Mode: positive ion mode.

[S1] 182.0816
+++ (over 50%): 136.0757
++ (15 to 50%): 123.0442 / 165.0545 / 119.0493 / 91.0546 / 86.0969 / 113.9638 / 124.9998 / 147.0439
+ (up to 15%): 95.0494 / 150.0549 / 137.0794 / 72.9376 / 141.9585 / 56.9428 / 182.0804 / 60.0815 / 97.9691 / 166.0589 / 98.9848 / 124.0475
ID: Composition C9H12NO3+; not identified further. Likely class: Carboxylic acids and derivatives. It comes off at 0.5 min.
Assigned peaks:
- 182.0804 precursor
- 165.0545 C9H9O3+
- 150.0549 C8H8NO2+
- 147.0439 C9H7O2+
- 136.0757 C8H10NO+
- 123.0442 C7H7O2+
- 119.0493 C8H7O+
- 95.0494 C6H7O+
- 91.0546 C7H7+

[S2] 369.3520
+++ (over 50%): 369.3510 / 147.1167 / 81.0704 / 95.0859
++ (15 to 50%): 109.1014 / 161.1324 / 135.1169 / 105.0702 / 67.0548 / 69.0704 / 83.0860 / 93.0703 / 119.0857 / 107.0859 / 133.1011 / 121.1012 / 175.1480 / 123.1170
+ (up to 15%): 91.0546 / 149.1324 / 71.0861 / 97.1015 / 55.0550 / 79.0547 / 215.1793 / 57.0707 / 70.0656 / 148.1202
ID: The ion is best explained as C27H45+. It comes off at 0.5 min.
Assigned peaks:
- 369.3510 precursor
- 215.1793 C16H23+
- 175.1480 C13H19+
- 161.1324 C12H17+
- 149.1324 C11H17+
- 147.1167 C11H15+
- 135.1169 C10H15+
- 133.1011 C10H13+
- 123.1170 C9H15+
- 121.1012 C9H13+
- 119.0857 C9H11+
- 109.1014 C8H13+
- 107.0859 C8H11+
- 105.0702 C8H9+
- 97.1015 C7H13+
- 95.0859 C7H11+
- 93.0703 C7H9+
- 91.0546 C7H7+
- 83.0860 C6H11+
- 81.0704 C6H9+
- 79.0547 C6H7+
- 71.0861 C5H11+
- 69.0704 C5H9+
- 67.0548 C5H7+
- 57.0707 C4H9+
- 55.0550 C4H7+

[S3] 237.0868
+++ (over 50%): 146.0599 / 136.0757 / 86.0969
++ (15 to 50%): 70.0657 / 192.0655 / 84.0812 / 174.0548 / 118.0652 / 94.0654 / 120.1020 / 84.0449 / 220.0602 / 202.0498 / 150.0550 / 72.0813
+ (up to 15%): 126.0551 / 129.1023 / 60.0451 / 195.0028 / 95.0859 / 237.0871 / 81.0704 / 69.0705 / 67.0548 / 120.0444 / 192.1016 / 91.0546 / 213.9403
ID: Level 3: C11H12N2O4 | [M+H]+ | Formylkynurenine or isomer | NC(CC(=O)c1ccccc1NC=O)C(=O)O. Class: Organic oxygen compounds > Organooxygen compounds. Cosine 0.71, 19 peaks. It comes off at 0.5 min.
Assigned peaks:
- 237.0871 precursor
- 220.0602 C11H10NO4+
- 202.0498 C11H8NO3+
- 192.0655 C10H10NO3+
- 174.0548 C10H8NO2+
- 150.0550 C8H8NO2+
- 146.0599 C9H8NO+
- 136.0757 C8H10NO+
- 120.0444 C7H6NO+
- 118.0652 C8H8N+
- 94.0654 C6H8N+
- 91.0546 C7H7+
- 84.0812 C5H10N+
- 70.0657 C4H8N+

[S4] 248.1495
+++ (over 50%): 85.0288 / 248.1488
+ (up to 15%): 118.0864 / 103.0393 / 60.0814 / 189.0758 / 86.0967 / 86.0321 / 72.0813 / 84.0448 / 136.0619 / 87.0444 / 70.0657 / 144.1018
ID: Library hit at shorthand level: CAR 4:0;O | C11H21NO5 | [M+H]+. Belongs to acylcarnitine. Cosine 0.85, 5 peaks. It comes off at 0.5 min.
Assigned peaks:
- 248.1488 precursor
- 189.0758 C8H13O5+
- 144.1018 C7H14NO2+
- 103.0393 C4H7O3+
- 85.0288 C4H5O2+
- 60.0814 C3H10N+

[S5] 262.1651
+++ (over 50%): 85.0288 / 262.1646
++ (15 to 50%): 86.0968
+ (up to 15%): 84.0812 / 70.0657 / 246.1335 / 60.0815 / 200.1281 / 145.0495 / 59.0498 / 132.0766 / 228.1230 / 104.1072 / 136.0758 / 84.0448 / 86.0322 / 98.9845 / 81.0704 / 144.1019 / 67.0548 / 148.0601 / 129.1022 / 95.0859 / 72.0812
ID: Lipid: CAR 5:0;O (C12H23NO5, [M+H]+). Only the carbons, unsaturation and extra oxygens of the chain are known. It comes off at 0.5 min.
Assigned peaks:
- 262.1646 precursor
- 246.1335 C11H20NO5+
- 228.1230 C11H18NO4+
- 200.1281 C10H18NO3+
- 145.0495 C6H9O4+
- 136.0758 C8H10NO+
- 104.1072 C5H14NO+
- 86.0968 C5H12N+
- 85.0288 C4H5O2+
- 84.0812 C5H10N+
- 84.0448 C4H6NO+
- 70.0657 C4H8N+
- 60.0815 C3H10N+
- 59.0498 C3H7O+

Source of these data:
Organism or sample type: Mus musculus
MS platform: Q Exactive Plus
This injection: treatment: vehicle; health: acute Chagas disease (T. cruzi infected); time: 10 days of treatment; material: large intestine tissue; intestine segment position: B
Study: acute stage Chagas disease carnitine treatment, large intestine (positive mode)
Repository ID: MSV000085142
